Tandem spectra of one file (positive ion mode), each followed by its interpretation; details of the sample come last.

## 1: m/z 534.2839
81.0698 81 C6H9+
95.0854 105 C7H11+
107.0490 999 C7H7O+
107.0854 88 C8H11+
108.0522 69
109.1010 133 C8H13+
119.0853 237 C9H11+
121.1010 86
123.1167 74 C9H15+
133.0646 82 C9H9O+
133.1009 108 C10H13+
145.1009 107 C11H13+
147.1165 286 C11H15+
157.1008 162 C12H13+
159.1166 100 C12H15+
168.1017 111 C9H14NO2+
171.1165 345 C13H15+
173.1322 289 C13H17+
175.1479 99 C13H19+
183.1164 134 C14H15+
185.1321 76 C14H17+
211.1477 77 C16H19+
225.1633 365 C17H21+
226.1686 69
227.1790 426 C17H23+
228.1841 85
253.1583 296 C18H21O+
279.1737 72 C20H23O+
337.2147 75 C23H29O2+ (C9H11NO4 lost)
471.2522 176 C31H35O4+ (CH5NO2 lost)
488.2801 99 C31H38NO4+ (CH2O2 lost)
498.2629 280 C32H36NO4+ (2 H2O lost)
499.2513 152
516.2733 374 C32H38NO5+ (H2O lost)
517.2603 240
534.2812 328 precursor
Annotation?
Ion formula C32H40NO6+; adduct and structure open. Retention 6.1 min.

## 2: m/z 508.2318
69.0698 115 C5H9+
81.0697 73 C6H9+
83.0853 67 C6H11+
95.0854 128 C7H11+
105.0697 76 C8H9+
107.0490 999 C7H7O+
107.0854 111 C8H11+
108.0523 139
109.1010 142 C8H13+
119.0854 164 C9H11+
121.1010 76
123.0803 158 C8H11O+
133.0645 101 C9H9O+
133.1010 72 C10H13+
145.1009 124 C11H13+
147.1166 115 C11H15+
157.1007 80 C12H13+
159.1167 88 C12H15+
168.1017 257 C9H14NO2+
169.1040 77
171.1165 72 C13H15+
173.1322 100 C13H17+
175.1478 192 C13H19+
187.1117 90 C13H15O+
199.1476 87 C15H19+
213.1632 76 C16H21+
227.1429 134 C16H19O+
241.1584 161 C17H21O+
242.1647 71
243.1740 180 C17H23O+
269.1531 260 C18H21O2+
462.2246 92
489.3237 73
490.2202 529 C29H32NO6+ (H2O lost)
491.2246 73
508.2337 465 precursor
Annotation?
Ion formula probably C29H34NO7+. Retention 6.1 min.

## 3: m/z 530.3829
69.0699 49 C5H9+
81.0698 71 C6H9+
95.0854 91 C7H11+
105.0698 44 C8H9+
107.0490 999 C7H7O+
107.0854 77 C8H11+
108.0522 40
109.1011 123 C8H13+
119.0855 72 C9H11+
121.1011 75
123.1167 54 C9H15+
133.0647 155 C9H9O+
133.1010 63 C10H13+
135.1167 73 C10H15+
147.1165 68 C11H15+
150.0910 90 C9H12NO+
151.0753 40 C9H11O2+
159.1166 57 C12H15+
161.0959 86 C11H13O+
161.1322 56 C12H17+
168.1017 432 C9H14NO2+
171.1167 46 C13H15+
173.1323 61 C13H17+
175.1477 43 C13H19+
194.0810 59 C10H12NO3+
195.0027 125
278.1384 42 C15H20NO4+
279.2102 44 C21H27+
297.2208 60 C21H29O+
321.2204 54
323.1998 80
335.2358 41
363.2308 79
494.3623 74 C32H48NO3+ (2 H2O lost)
512.3112 109
512.3756 88
What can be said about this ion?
Ion formula C32H52NO5+; adduct and structure open. Retention 6.2 min.

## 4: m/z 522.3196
95.0854 51 C7H11+
104.1068 80 C5H14NO+
107.0489 999 C7H7O+
107.0853 60 C8H11+
109.1010 72 C8H13+
119.0853 107 C9H11+
121.1008 46
123.0801 148 C8H11O+
133.0645 116 C9H9O+
133.1009 59 C10H13+
147.1166 52 C11H15+
150.0910 52 C9H12NO+
157.1008 132 C12H13+
159.1163 48 C12H15+
168.1015 550 C9H14NO2+
171.1164 63 C13H15+
173.1320 48 C13H17+
183.1164 59 C14H15+
184.0730 155 C9H12O4+•
187.1476 60 C14H19+
201.1633 49 C15H21+
211.1477 46 C16H19+
213.1633 91 C16H21+
218.0807 93 C12H12NO3+
227.1789 181 C17H23+
229.1941 56 C17H25+
253.1945 160 C19H25+
255.1736 52 C18H23O+
271.2049 119 C19H27O+
277.1942 67 C21H25+
295.2048 155 C21H27O+
313.2153 92 C21H29O2+
337.2151 75 C23H29O2+ (C9H15NO3 lost)
355.2256 86 C23H31O3+ (C9H13NO2 lost)
504.3104 190 C32H42NO4+ (H2O lost)
522.3208 108 precursor
What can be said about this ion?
Ion formula C32H44NO5+; adduct and structure open. Retention 6.3 min.

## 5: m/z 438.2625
67.0543 99 C5H7+
69.0698 71 C5H9+
81.0698 182 C6H9+
93.0698 81 C7H9+
95.0854 193 C7H11+
105.0697 111 C8H9+
107.0490 812 C7H7O+
107.0853 133 C8H11+
109.1010 118 C8H13+
119.0854 182 C9H11+
121.1010 87
131.0854 73 C10H11+
133.0646 591 C9H9O+
135.1166 76 C10H15+
136.0756 83 C8H10NO+
145.1010 321 C11H13+
147.1165 459 C11H15+
159.1165 172 C12H15+
161.1071 454
161.1316 87 C12H17+
171.1165 92 C13H15+
173.1323 85 C13H17+
175.1477 75 C13H19+
187.1479 999 C14H19+
188.1512 78
211.1478 307 C16H19+
213.1635 195 C16H21+
218.0808 147 C12H12NO3+
229.1583 233 C16H21O+
234.1121 82 C13H16NO3+
246.1120 200 C14H16NO3+ (C13H20O lost)
279.2317 90 C18H31O2+ (C9H5NO2 lost)
402.2422 264 C27H32NO2+ (2 H2O lost)
420.2533 436 C27H34NO3+ (H2O lost)
421.2581 84
438.2671 402 precursor
What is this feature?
Ion formula C27H36NO4+; adduct and structure open. Retention 6.3 min.

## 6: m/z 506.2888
95.0853 64 C7H11+
107.0489 999 C7H7O+
107.0853 81 C8H11+
109.1010 79 C8H13+
119.0853 130 C9H11+
121.1010 60
133.0645 59 C9H9O+
133.1009 70 C10H13+
145.1009 72 C11H13+
147.1165 118 C11H15+
149.0595 91 C9H9O2+
159.1165 76 C12H15+
168.1016 69 C9H14NO2+
173.1321 73 C13H17+
187.1479 64 C14H19+
236.1488 308 C10H22NO5+
239.1789 74 C18H23+
241.1945 103 C18H25+
255.2101 150 C19H27+
293.1895 194 C21H25O+
307.2049 76 C22H27O+ (C9H13NO4 lost)
309.2204 212 C22H29O+ (C9H11NO4 lost)
320.2120 82
331.1984 59
415.2621 87 C29H35O2+ (C2H5NO3 lost)
425.2460 65 C30H33O2+ (CH7NO3 lost)
427.2622 90 C30H35O2+ (CH5NO3 lost)
442.2732 68 C30H36NO2+ (CH2O2 + H2O lost)
443.2569 352 C30H35O3+ (CH5NO2 lost)
444.2591 60
470.2677 129 C31H36NO3+ (2 H2O lost)
471.2520 344 C31H35O4+ (H2O + NH3 lost)
472.2553 65
488.2775 778 C31H38NO4+ (H2O lost)
489.2796 175
506.2861 345 precursor
Identity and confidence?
Ion formula C31H40NO5+; adduct and structure open. Retention 6.4 min.

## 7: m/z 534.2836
95.0854 108 C7H11+
107.0490 999 C7H7O+
107.0854 110 C8H11+
108.0522 101
109.1011 138 C8H13+
119.0853 159 C9H11+
121.1010 108
123.0802 91 C8H11O+
126.0184 105 C5H4NO3+
133.0646 108 C9H9O+
133.1010 98 C10H13+
145.1008 105 C11H13+
147.0438 95 C9H7O2+
147.1165 132 C11H15+
157.1009 93 C12H13+
159.1166 95 C12H15+
161.1321 91 C12H17+
168.1017 194 C9H14NO2+
171.1167 145 C13H15+
173.1322 132 C13H17+
175.1116 86 C12H15O+
187.1479 82 C14H19+
225.1633 119 C17H21+
227.1790 146 C17H23+
233.0439 111 C12H9O5+
282.2288 87
283.2053 104 C20H27O+
285.2203 121 C20H29O+
309.1844 89 C21H25O2+
365.2104 90 C24H29O3+ (C8H11NO3 lost)
410.2316 236 C25H32NO4+ (C7H8O2 lost)
481.2361 86 C32H33O4+ (2 H2O + NH3 lost)
498.2615 92 C32H36NO4+ (2 H2O lost)
499.2469 185 C32H35O5+ (H2O + NH3 lost)
516.2733 554 C32H38NO5+ (H2O lost)
517.2665 211
What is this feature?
Ion formula C32H40NO6+; adduct and structure open. Retention 6.4 min.

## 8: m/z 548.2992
95.0854 80 C7H11+
107.0490 999 C7H7O+
107.0853 118 C8H11+
108.0523 68
109.0647 114 C7H9O+
109.1011 121 C8H13+
111.0803 66 C7H11O+
119.0854 190 C9H11+
121.1010 98
123.1165 69 C9H15+
133.0646 67 C9H9O+
133.1010 80 C10H13+
145.1010 94 C11H13+
147.1166 194 C11H15+
157.1010 119 C12H13+
159.1166 92 C12H15+
161.1323 68 C12H17+
168.1018 93 C9H14NO2+
171.1165 168 C13H15+
173.1323 138 C13H17+
175.1480 159 C13H19+
185.1322 79 C14H17+
187.1480 76 C14H19+
227.1790 201 C17H23+
229.1946 82 C17H25+
239.1789 75 C18H23+
253.1584 68 C18H21O+
279.2106 116 C21H27+
297.2204 104 C21H29O+
335.2358 72 C24H31O+
406.2390 80
485.2668 87 C32H37O4+ (CH5NO2 lost)
512.2787 171 C33H38NO4+ (2 H2O lost)
513.2642 131 C33H37O5+ (H2O + NH3 lost)
530.2877 432 C33H40NO5+ (H2O lost)
531.2844 119
Best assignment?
Ion formula C33H42NO6+; adduct and structure open. Retention 6.5 min.

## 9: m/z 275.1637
57.0700 44 C4H9+
83.0490 64 C5H7O+ (C12H16O2 lost)
139.0387 284 C7H7O3+ (C10H16 lost)
179.1063 89 C11H15O2+ (C6H8O lost)
235.1687 999
275.1638 223 precursor
Identity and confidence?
Ion formula C17H23O3+; adduct and structure open. Retention 6.5 min.

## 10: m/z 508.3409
81.0698 65 C6H9+
95.0853 84 C7H11+
107.0489 999 C7H7O+
107.0853 80 C8H11+
108.0522 48
109.1010 193 C8H13+
119.0853 120 C9H11+
123.1165 49 C9H15+
133.0645 161 C9H9O+
133.1009 102 C10H13+
135.1166 119 C10H15+
145.1009 71 C11H13+
147.1165 65 C11H15+
149.1322 70 C11H17+
150.0910 86 C9H12NO+
157.1008 63 C12H13+
159.1165 124 C12H15+
161.1320 68 C12H17+
168.1015 519 C9H14NO2+
171.1164 61 C13H15+
173.1320 102 C13H17+
175.1477 71 C13H19+
185.1322 51 C14H17+
192.1014 54 C11H14NO2+
194.0809 54 C10H12NO3+
218.0806 63 C12H12NO3+
246.1120 73 C14H16NO3+
257.2257 196 C19H29+
264.1224 60 C14H18NO4+
281.2256 249 C21H29+
299.2361 48 C21H31O+
323.2359 51 C23H31O+ (C9H15NO3 lost)
341.2467 56 C23H33O2+ (C9H13NO2 lost)
490.3308 252 C32H44NO3+ (H2O lost)
491.3338 49
508.3420 263 precursor
What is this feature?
Ion formula probably C32H46NO4+. Retention 6.5 min.

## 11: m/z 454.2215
105.0697 135 C8H9+
119.0853 107 C9H11+
133.1009 69 C10H13+
147.1165 63 C11H15+
175.1478 999 C13H19+
176.1511 84
217.1582 209 C15H21O+
436.2095 73 C26H30NO5+ (H2O lost)
454.2178 131 precursor
Best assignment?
Ion formula C26H32NO6+; adduct and structure open. Retention 6.7 min.

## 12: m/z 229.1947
55.0544 10 C4H7+ (C13H18 lost)
57.0701 8 C4H9+ (C13H16 lost)
67.0542 20 C5H7+ (C12H18 lost)
69.0699 19 C5H9+ (C12H16 lost)
81.0697 57 C6H9+ (C11H16 lost)
83.0853 13 C6H11+ (C11H14 lost)
93.0697 31 C7H9+ (C10H16 lost)
95.0854 53 C7H11+ (C10H14 lost)
105.0697 30 C8H9+ (C9H16 lost)
107.0853 87 C8H11+ (C9H14 lost)
109.1010 114 C8H13+ (C9H12 lost)
119.0853 194 C9H11+ (C8H14 lost)
120.0884 8
121.1010 66
123.1166 85 C9H15+ (C8H10 lost)
131.0853 23 C10H11+ (C7H14 lost)
133.1009 89 C10H13+ (C7H12 lost)
135.1166 46 C10H15+ (C7H10 lost)
145.1008 33 C11H13+ (C6H12 lost)
147.1165 59 C11H15+ (C6H10 lost)
149.1321 14 C11H17+ (C6H8 lost)
159.1165 119 C12H15+ (C5H10 lost)
160.1198 8
161.1321 85 C12H17+ (C5H8 lost)
173.1322 193 C13H17+ (C4H8 lost)
174.1359 16
187.1478 48 C14H19+ (C3H6 lost)
229.1946 999 precursor
What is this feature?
Ion formula C17H25+; adduct and structure open. Retention 6.7 min.

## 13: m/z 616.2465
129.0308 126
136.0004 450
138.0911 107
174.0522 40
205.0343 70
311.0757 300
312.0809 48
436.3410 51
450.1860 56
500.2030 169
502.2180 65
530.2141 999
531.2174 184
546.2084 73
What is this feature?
Not annotated. Retention 6.8 min.

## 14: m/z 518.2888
69.0698 109 C5H9+
81.0698 111 C6H9+
93.0698 118 C7H9+
95.0855 199 C7H11+
107.0490 999 C7H7O+
107.0854 193 C8H11+
109.0647 98 C7H9O+
109.1011 209 C8H13+
119.0854 358 C9H11+
121.1010 160
123.0804 198 C8H11O+
123.1168 142 C9H15+
133.1010 161 C10H13+
135.0804 118 C9H11O+
135.1167 103 C10H15+
145.1009 124 C11H13+
147.1166 232 C11H15+
149.0595 105 C9H9O2+
157.1009 166 C12H13+
159.1165 160 C12H15+
171.1166 201 C13H15+
173.1321 189 C13H17+
175.1116 102 C12H15O+
175.1480 101 C13H19+
191.0700 160 C11H11O3+
225.1632 143 C17H21+
227.1790 283 C17H23+
229.1945 206 C17H25+
255.1723 144
267.2106 117 C20H27+
281.2236 102
285.2184 129
299.2366 104 C21H31O+
483.2476 142
500.2741 155
501.2611 406 C32H37O5+ (NH3 lost)
What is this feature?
Ion formula C32H40NO5+; adduct and structure open. Retention 6.8 min.

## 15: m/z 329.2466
57.0700 74 C4H9+
67.0542 60 C5H7+
69.0698 107 C5H9+
79.0541 53 C6H7+
81.0697 141 C6H9+
83.0853 83 C6H11+
93.0696 144 C7H9+
95.0853 243 C7H11+
97.1009 57 C7H13+
105.0696 101 C8H9+
107.0853 468 C8H11+
109.1010 352 C8H13+
119.0853 228 C9H11+
121.1009 444
123.1164 171 C9H15+
133.1010 192 C10H13+ (C12H20O2 lost)
135.1165 810 C10H15+ (C12H18O2 lost)
137.1322 62 C10H17+ (C12H16O2 lost)
145.1009 83 C11H13+ (C11H20O2 lost)
147.1164 250 C11H15+ (C11H18O2 lost)
148.1246 78
149.1321 930 C11H17+ (C11H16O2 lost)
150.1355 65
159.1164 126 C12H15+ (C10H18O2 lost)
161.1321 321 C12H17+ (C10H16O2 lost)
171.1164 52 C13H15+ (C9H18O2 lost)
173.1322 144 C13H17+ (C9H16O2 lost)
175.1477 205 C13H19+ (C9H14O2 lost)
179.1060 58 C11H15O2+ (C11H18 lost)
187.1476 91 C14H19+ (C8H14O2 lost)
213.1636 65 C16H21+ (C6H12O2 lost)
227.1790 86 C17H23+ (C5H10O2 lost)
269.2258 81 C20H29+ (C2H4O2 lost)
283.2407 108 C21H31+ (CH2O2 lost)
311.2366 57 C22H31O+ (H2O lost)
329.2463 999 precursor
What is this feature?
Ion formula C22H33O2+; adduct and structure open. Retention 6.9 min.

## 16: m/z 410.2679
69.0698 264 C5H9+
81.0697 212 C6H9+
83.0853 162 C6H11+
93.0697 120 C7H9+
95.0853 228 C7H11+
105.0696 115 C8H9+
107.0490 99 C7H7O+
107.0854 278 C8H11+
109.1010 397 C8H13+
119.0853 226 C9H11+
121.1009 322
123.1166 103 C9H15+
133.1009 230 C10H13+
135.1166 306 C10H15+
145.1010 140 C11H13+
147.1165 415 C11H15+
149.1322 243 C11H17+
151.0387 141 C8H7O3+
157.1006 106 C12H13+
159.1165 268 C12H15+
161.1321 607 C12H17+
171.1165 171 C13H15+
173.1321 223 C13H17+
175.1478 109 C13H19+
185.1323 136 C14H17+
197.1320 108 C15H17+
199.1478 99 C15H19+
201.1634 119 C15H21+
267.2099 120 C20H27+ (C6H9NO3 lost)
281.2256 277 C21H29+ (C5H7NO3 lost)
323.2355 149 C23H31O+ (C3H5NO2 lost)
365.2463 97 C25H33O2+ (CH3NO lost)
375.2306 156 C26H31O2+ (H2O + NH3 lost)
393.2408 999 C26H33O3+ (NH3 lost)
394.2448 164
410.2629 156
Which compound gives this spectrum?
Ion formula probably C26H36NO3+. Retention 6.9 min.

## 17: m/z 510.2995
81.0697 97 C6H9+
95.0853 112 C7H11+
105.0697 81 C8H9+
107.0489 621 C7H7O+
107.0853 75 C8H11+
109.1009 78 C8H13+
119.0489 123 C8H7O+
119.0853 317 C9H11+
121.0645 66 C8H9O+
121.1008 71
123.1165 96 C9H15+
131.0852 100 C10H11+
133.0644 70 C9H9O+
133.1008 79 C10H13+
147.1165 142 C11H15+
151.0385 88 C8H7O3+
157.1008 164 C12H13+
171.1163 273 C13H15+
173.0957 85 C12H13O+
173.1320 90 C13H17+
188.0700 160 C11H10NO2+
227.1788 324 C17H23+
229.1945 94 C17H25+
237.1268 109 C17H17O+
237.1634 72 C18H21+
238.1218 135 C16H16NO+
240.1011 78 C15H14NO2+
254.1170 114 C16H16NO2+
255.1737 999 C18H23O+
256.1334 69 C16H18NO2+
256.1770 100
282.1118 103 C17H16NO3+
361.2149 239 C25H29O2+ (C9H11NO lost)
482.3043 91 C33H40NO2+ (CO lost)
492.2887 73 C34H38NO2+ (H2O lost)
510.2990 910 precursor
Identity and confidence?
Ion formula C34H40NO3+; adduct and structure open. Another ion of the same compound would help confirm this. Retention 6.9 min.

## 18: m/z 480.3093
95.0853 102 C7H11+
99.0802 171 C6H11O+
107.0489 966 C7H7O+
107.0853 128 C8H11+
109.1010 100 C8H13+
119.0853 131 C9H11+
121.1009 171
125.0595 112 C7H9O2+
133.0645 130 C9H9O+
133.1009 95 C10H13+
135.0802 86 C9H11O+
135.1164 70 C10H15+
145.1009 97 C11H13+
147.1165 125 C11H15+
149.1322 82 C11H17+
150.0910 71 C9H12NO+
159.1165 205 C12H15+
161.1321 72 C12H17+
168.1016 367 C9H14NO2+
173.1321 231 C13H17+
175.1477 100 C13H19+
187.1477 320 C14H19+
199.1477 98 C15H19+
201.1633 100 C15H21+
213.1636 60 C16H21+
215.1790 999 C16H23+
216.1824 91
227.1790 103 C17H23+
253.1945 271 C19H25+
260.1275 65 C15H18NO3+
295.2048 79 C21H27O+ (C9H15NO3 lost)
313.2154 647 C21H29O2+ (C9H13NO2 lost)
314.2179 69
329.2104 94 C21H29O3+ (C9H13NO lost)
462.2994 289 C30H40NO3+ (H2O lost)
480.3150 268 precursor
What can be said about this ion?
Ion formula C30H42NO4+; adduct and structure open. Retention 6.9 min.

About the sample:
Organism: Alternaria
MS platform: Q Exactive
Preparation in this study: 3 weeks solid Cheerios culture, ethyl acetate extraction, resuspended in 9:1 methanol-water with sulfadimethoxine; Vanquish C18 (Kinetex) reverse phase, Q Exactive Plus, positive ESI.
Time: 3 weeks
Material: fungal culture extract
Method: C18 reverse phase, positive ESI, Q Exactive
Extract: ethyl acetate
Title: Chemical and Genetic Fungal Diversity
MassIVE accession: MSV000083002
